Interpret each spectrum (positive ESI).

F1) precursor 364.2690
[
(79.0543; 4) C6H7+
(81.0700; 9) C6H9+
(83.0492; 10) C5H7O+
(93.0699; 7) C7H9+
(95.0855; 8) C7H11+
(101.0597; 8) C5H9O2+
(113.0596; 100) C6H9O2+
(133.1012; 6) C10H13+
(135.1166; 5) C10H15+
(139.1116; 6) C9H15O+
(143.0703; 34) C7H11O3+
(149.1325; 4) C11H17+
(153.1273; 11) C10H17O+
(155.0701; 6) C8H11O3+
(169.1224; 5) C10H17O2+
(173.1172; 8) C9H17O3+
(177.1275; 6) C12H17O+
(185.1172; 8) C10H17O3+
(187.0964; 22) C9H15O4+
(193.1221; 6) C12H17O2+
(197.1171; 5) C11H17O3+
(219.1227; 11) C10H19O5+
(241.1432; 5)
(272.2004; 4)
(275.2003; 14) C18H27O2+
(293.2107; 17) C18H29O3+
(329.1595; 12)
(346.2383; 12)
]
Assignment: C18H38NO6+; most likely C18H34O6 as [M+NH4]+. No structure assigned. Retention 3.0 min.

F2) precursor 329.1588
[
(87.0441; 11) C4H7O2+
(101.0597; 38) C5H9O2+
(113.0596; 8) C6H9O2+
(143.0702; 100) C7H11O3+
(187.0964; 49) C9H15O4+
]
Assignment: Best ion formula, uncertain: C16H25O7+. Another ion of the same compound would help confirm this. Retention 3.0 min.

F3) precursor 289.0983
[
(131.0854; 11) C10H11+
(219.0570; 53)
(271.0879; 100)
(289.0985; 15) C16H18O3P+ (precursor)
]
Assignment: C16H18O3P+; most likely C16H17O3P as [M+H]+. No structure assigned. Class: Benzene and substituted derivatives. Retention 3.0 min.
Ranked candidates for C16H17O3P [M+H]+: 3-diphenylphosphoryl-2-methylpropanoic acid, CC(CP(=O)(c1ccccc1)c1ccccc1)C(=O)O: 0.17; 2-diphenylphosphorylbutanoic acid, CCC(C(=O)O)P(=O)(c1ccccc1)c1ccccc1: 0.12; 2-diphenylphosphoryl-1-[(2S)-oxiran-2-yl]ethanol, O=P(CC(O)C1CO1)(c1ccccc1)c1ccccc1: 0.08; 4-diphenylphosphorylbut-3-ene-1,2-diol, O=P(C=CC(O)CO)(c1ccccc1)c1ccccc1: 0.07; not listed: 0.56

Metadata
Source: Homo sapiens
MS platform: Q Exactive
Material: tooth powder
Extract: methanol-water (1:1)
Clinical group: no disease reported
Method: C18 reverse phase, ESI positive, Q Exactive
Title: phase2 1000 teeth
Tags: Teeth, Stains
Repository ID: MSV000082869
